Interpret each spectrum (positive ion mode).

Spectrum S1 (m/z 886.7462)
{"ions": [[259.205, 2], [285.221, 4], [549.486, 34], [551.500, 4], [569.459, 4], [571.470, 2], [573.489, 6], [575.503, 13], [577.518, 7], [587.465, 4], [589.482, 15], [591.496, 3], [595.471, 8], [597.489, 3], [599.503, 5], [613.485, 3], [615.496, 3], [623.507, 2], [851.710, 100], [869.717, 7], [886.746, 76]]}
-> Ion formula probably C55H100NO7+. Retention 9.0 min.
Peaks:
  886.746 C55H100NO7+ precursor
  851.710 C55H95O6+ (H2O + NH3 lost)
  599.503 C39H67O4+
  589.482 C37H65O5+
  577.518 C37H69O4+
  575.503 C37H67O4+
  573.489 C37H65O4+
  551.500 C35H67O4+
  549.486 C35H65O4+

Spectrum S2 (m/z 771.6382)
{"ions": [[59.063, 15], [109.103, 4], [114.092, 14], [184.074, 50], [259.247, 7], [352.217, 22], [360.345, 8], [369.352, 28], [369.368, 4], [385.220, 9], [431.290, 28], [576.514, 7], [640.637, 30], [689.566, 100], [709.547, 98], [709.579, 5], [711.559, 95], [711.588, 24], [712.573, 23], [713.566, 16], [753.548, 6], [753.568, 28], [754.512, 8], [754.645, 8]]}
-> [M+H]+ of SM 39:2;O2, C44H87N2O6P (rule-based lipid annotation). Retention 9.2 min.
Peaks:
  711.559 C41H78NO6P+•
  689.566 C43H78O4P+ (CH10N2O2 lost)
  431.290 C23H44O5P+
  369.352 C27H45+
  360.345 C21H46NO3+
  184.074 C5H15NO4P+
  114.092 C6H12NO+

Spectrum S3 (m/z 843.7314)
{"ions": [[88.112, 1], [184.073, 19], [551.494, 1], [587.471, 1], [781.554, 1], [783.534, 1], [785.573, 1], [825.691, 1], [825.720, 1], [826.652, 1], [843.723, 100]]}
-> Level 3: SM 44:1;O2 | C49H99N2O6P | [M+H]+. Retention 9.3 min.
Peaks:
  843.723 C49H100N2O6P+ precursor
  184.073 C5H15NO4P+

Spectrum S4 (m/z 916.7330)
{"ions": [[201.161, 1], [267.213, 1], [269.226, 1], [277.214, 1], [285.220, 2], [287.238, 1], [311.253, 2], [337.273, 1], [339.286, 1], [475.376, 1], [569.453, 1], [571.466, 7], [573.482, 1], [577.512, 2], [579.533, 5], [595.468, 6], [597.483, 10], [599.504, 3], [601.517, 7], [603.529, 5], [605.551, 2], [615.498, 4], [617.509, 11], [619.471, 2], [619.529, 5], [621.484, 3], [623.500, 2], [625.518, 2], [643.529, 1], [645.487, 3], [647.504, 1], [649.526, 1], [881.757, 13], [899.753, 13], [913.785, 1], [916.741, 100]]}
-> [M+NH4]+ of TG 56:10, C59H94O6 (rule-based lipid annotation). Retention 9.6 min.
Peaks:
  916.741 C59H98NO6+ precursor
  647.504 C43H67O4+
  645.487 C43H65O4+
  643.529 C41H71O5+
  625.518 C41H69O4+
  623.500 C41H67O4+
  621.484 C41H65O4+
  619.529 C39H71O5+
  619.471 C41H63O4+
  615.498 C39H67O5+
  605.551 C39H73O4+
  601.517 C39H69O4+
  599.504 C39H67O4+
  579.533 C37H71O4+
  475.376 C30H51O4+
  337.273 C21H37O3+
  287.238 C20H31O+
  285.220 C20H29O+
  269.226 C20H29+

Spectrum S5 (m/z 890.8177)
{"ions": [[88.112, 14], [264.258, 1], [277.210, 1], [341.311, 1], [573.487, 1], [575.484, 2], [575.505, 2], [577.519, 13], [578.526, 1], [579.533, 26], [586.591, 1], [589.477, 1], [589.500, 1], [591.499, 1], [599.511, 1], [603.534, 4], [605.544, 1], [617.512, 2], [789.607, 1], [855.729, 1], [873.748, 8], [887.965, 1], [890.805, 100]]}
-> The ion is C56H108NO6+. Likely class: Glycerolipids. Retention 10.1 min.
Peaks:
  603.534 C39H71O4+
  579.533 C37H71O4+
  577.519 C37H69O4+
  575.505 C37H67O4+

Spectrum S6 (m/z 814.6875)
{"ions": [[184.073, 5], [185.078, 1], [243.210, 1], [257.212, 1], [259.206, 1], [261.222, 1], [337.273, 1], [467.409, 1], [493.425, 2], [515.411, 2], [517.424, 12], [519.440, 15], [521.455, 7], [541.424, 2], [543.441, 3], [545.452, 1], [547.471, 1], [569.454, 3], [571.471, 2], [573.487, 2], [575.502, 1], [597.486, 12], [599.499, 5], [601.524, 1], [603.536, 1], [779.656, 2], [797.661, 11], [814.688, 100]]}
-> triacylglycerol; TG 48:5; C51H88O6; [M+NH4]+. Retention 9.5 min.
Peaks:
  814.688 C51H92NO6+ precursor
  797.661 C51H89O6+ (NH3 lost)
  779.656 C51H87O5+ (H2O + NH3 lost)
  603.536 C39H71O4+
  597.486 C39H65O4+
  575.502 C37H67O4+
  573.487 C37H65O4+
  571.471 C37H63O4+
  569.454 C37H61O4+
  547.471 C35H63O4+
  543.441 C35H59O4+
  541.424 C35H57O4+
  521.455 C33H61O4+
  519.440 C33H59O4+
  517.424 C33H57O4+
  515.411 C33H55O4+
  493.425 C31H57O4+
  467.409 C29H55O4+
  337.273 C21H37O3+
  261.222 C18H29O+
  259.206 C18H27O+
  257.212 C15H29O3+
  243.210 C18H27+

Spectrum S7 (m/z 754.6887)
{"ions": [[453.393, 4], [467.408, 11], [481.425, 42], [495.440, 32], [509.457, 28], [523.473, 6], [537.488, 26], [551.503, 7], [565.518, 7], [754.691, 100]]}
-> Lipid: TG 43:0 (C46H88O6, [M+NH4]+). Retention 9.9 min.
Peaks:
  754.691 C46H92NO6+ precursor
  565.518 C36H69O4+ (C10H23NO2 lost)
  551.503 C35H67O4+
  537.488 C34H65O4+
  523.473 C33H63O4+
  509.457 C32H61O4+
  495.440 C31H59O4+
  481.425 C30H57O4+
  467.408 C29H55O4+
  453.393 C28H53O4+

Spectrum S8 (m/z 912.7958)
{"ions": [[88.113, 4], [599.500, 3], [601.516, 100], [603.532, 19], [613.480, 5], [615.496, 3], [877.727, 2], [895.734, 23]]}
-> C58H106NO6+; most likely C58H102O6 as [M+NH4]+. No structure assigned. Retention 9.8 min.
Peaks:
  613.480 C39H65O5+
  603.532 C39H71O4+
  601.516 C39H69O4+

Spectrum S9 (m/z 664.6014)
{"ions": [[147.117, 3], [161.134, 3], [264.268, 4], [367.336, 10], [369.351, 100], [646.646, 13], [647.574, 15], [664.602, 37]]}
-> Level 3: CE 18:3 | C45H74O2 | [M+NH4]+. Retention 9.2 min.
Peaks:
  664.602 C45H78NO2+ precursor
  647.574 C45H75O2+ (NH3 lost)
  369.351 C27H45+
  367.336 C27H43+

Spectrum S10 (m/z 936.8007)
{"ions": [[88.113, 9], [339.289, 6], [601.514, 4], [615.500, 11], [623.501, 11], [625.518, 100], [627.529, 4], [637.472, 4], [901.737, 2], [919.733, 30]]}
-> [M+NH4]+ of TG 57:7, C60H102O6 (rule-based lipid annotation). Retention 9.7 min.
Peaks:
  625.518 C41H69O4+
  623.501 C41H67O4+
  615.500 C39H67O5+
  339.289 C21H39O3+
  88.113 C5H14N+

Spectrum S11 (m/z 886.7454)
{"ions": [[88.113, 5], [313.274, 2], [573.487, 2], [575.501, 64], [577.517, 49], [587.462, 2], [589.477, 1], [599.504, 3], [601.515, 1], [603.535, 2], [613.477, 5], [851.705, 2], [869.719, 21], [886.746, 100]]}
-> Ion formula probably C55H100NO7+. Retention 9.8 min.
Peaks:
  886.746 C55H100NO7+ precursor
  869.719 C55H97O7+ (NH3 lost)
  599.504 C39H67O4+
  577.517 C37H69O4+
  575.501 C37H67O4+

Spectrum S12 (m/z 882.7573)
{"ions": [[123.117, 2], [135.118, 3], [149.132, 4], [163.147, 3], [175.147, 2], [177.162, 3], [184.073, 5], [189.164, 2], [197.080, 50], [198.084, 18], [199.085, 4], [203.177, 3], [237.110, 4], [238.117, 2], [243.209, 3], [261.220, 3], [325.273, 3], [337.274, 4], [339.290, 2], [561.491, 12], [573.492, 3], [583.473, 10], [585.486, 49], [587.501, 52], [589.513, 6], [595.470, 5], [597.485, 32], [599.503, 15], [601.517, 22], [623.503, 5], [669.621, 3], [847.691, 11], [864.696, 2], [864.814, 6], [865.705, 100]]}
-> Lipid: TG 53:6 (C56H96O6, [M+NH4]+). Retention 9.9 min.
Peaks:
  623.503 C41H67O4+
  601.517 C39H69O4+
  599.503 C39H67O4+
  597.485 C39H65O4+
  595.470 C39H63O4+
  587.501 C38H67O4+
  585.486 C38H65O4+
  583.473 C38H63O4+
  197.080 C10H13O4+

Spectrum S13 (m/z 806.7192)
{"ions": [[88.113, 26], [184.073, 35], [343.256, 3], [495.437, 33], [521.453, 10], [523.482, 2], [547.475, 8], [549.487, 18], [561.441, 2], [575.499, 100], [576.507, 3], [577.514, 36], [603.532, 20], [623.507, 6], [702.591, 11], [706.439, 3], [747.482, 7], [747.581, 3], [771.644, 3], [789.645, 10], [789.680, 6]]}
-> Formula only (level 4): ion C50H96NO6+; adduct uncertain. Retention 9.3 min.
Peaks:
  603.532 C39H71O4+
  549.487 C35H65O4+
  547.475 C35H63O4+
  184.073 C9H12O4+•

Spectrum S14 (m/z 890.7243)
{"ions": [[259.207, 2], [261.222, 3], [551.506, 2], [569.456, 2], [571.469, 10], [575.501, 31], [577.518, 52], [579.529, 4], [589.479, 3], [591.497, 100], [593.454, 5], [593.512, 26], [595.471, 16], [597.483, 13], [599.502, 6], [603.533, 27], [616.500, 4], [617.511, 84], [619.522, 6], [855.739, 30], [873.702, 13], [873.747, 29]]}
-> Ion formula probably C57H96NO6+. Retention 9.5 min.
Peaks:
  617.511 C39H69O5+
  603.533 C39H71O4+
  599.502 C39H67O4+
  595.471 C39H63O4+
  593.512 C37H69O5+
  593.454 C39H61O4+
  591.497 C37H67O5+
  577.518 C37H69O4+
  575.501 C37H67O4+
  571.469 C37H63O4+

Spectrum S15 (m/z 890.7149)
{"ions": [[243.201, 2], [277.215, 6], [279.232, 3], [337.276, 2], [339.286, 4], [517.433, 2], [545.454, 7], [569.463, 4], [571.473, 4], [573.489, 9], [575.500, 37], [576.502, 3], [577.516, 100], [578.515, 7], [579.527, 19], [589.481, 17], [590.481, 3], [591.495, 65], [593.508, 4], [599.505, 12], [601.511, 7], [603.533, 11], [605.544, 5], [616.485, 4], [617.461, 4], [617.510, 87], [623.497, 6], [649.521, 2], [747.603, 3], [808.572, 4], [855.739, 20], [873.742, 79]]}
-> Ion formula probably C57H96NO6+. Retention 9.7 min.
Peaks:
  603.533 C39H71O4+
  599.505 C39H67O4+
  591.495 C37H67O5+
  589.481 C37H65O5+
  578.515 C36H68NO4+
  577.516 C37H69O4+
  575.500 C37H67O4+
  573.489 C37H65O4+
  545.454 C35H61O4+
  277.215 C18H29O2+

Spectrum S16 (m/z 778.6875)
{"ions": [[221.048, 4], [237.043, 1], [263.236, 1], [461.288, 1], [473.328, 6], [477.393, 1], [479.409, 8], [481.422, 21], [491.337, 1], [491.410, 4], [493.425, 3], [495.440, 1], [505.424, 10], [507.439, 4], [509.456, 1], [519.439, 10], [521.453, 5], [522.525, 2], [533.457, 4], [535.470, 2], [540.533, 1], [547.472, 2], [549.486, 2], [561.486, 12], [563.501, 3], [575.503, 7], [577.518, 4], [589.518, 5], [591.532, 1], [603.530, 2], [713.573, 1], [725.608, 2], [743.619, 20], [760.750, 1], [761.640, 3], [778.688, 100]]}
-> triacylglycerol; TG 45:2; C48H88O6; [M+NH4]+. Retention 9.7 min.
Peaks:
  778.688 C48H92NO6+ precursor
  591.532 C38H71O4+ (C10H21NO2 lost)
  589.518 C38H69O4+ (C10H23NO2 lost)
  577.518 C37H69O4+
  575.503 C37H67O4+
  563.501 C36H67O4+
  561.486 C36H65O4+
  549.486 C35H65O4+
  547.472 C35H63O4+
  535.470 C34H63O4+
  533.457 C34H61O4+
  522.525 C34H68NO2+
  521.453 C33H61O4+
  519.439 C33H59O4+
  509.456 C32H61O4+
  507.439 C32H59O4+
  505.424 C32H57O4+
  495.440 C31H59O4+
  493.425 C31H57O4+
  491.410 C31H55O4+
  481.422 C30H57O4+
  479.409 C30H55O4+
  477.393 C30H53O4+

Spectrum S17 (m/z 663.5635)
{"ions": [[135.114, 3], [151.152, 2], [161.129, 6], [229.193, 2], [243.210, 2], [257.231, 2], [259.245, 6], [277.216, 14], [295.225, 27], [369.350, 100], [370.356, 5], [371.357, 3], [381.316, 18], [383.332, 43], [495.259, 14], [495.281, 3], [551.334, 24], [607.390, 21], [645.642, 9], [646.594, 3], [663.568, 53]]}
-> Unassigned. Retention 9.2 min.

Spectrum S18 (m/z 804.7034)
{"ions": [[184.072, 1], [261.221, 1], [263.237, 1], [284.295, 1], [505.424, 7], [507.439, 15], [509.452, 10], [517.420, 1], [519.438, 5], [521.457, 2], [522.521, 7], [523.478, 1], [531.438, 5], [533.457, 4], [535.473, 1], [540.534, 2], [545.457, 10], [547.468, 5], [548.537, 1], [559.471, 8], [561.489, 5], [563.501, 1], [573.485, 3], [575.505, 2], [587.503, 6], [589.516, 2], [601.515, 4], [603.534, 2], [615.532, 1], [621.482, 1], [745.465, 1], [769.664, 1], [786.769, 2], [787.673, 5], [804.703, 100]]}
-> The ion is C50H94NO6+. Likely class: Glycerolipids. Retention 9.7 min.
Peaks:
  804.703 C50H94NO6+ precursor
  615.532 C40H71O4+ (C10H23NO2 lost)
  603.534 C39H71O4+
  589.516 C38H69O4+
  587.503 C38H67O4+
  575.505 C37H67O4+
  573.485 C37H65O4+
  563.501 C36H67O4+
  561.489 C36H65O4+
  559.471 C36H63O4+
  545.457 C35H61O4+
  540.534 C34H70NO3+
  535.473 C34H63O4+
  533.457 C34H61O4+
  531.438 C34H59O4+
  522.521 C34H68NO2+
  521.457 C33H61O4+
  519.438 C33H59O4+
  507.439 C32H59O4+
  505.424 C32H57O4+
  284.295 C18H38NO+
  263.237 C18H31O+
  261.221 C18H29O+

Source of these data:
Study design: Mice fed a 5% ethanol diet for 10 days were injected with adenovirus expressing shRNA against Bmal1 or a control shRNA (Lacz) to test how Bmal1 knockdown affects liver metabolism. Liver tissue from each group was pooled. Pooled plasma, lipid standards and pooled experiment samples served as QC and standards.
Run type: pooled QC
Method: positive mode
Project: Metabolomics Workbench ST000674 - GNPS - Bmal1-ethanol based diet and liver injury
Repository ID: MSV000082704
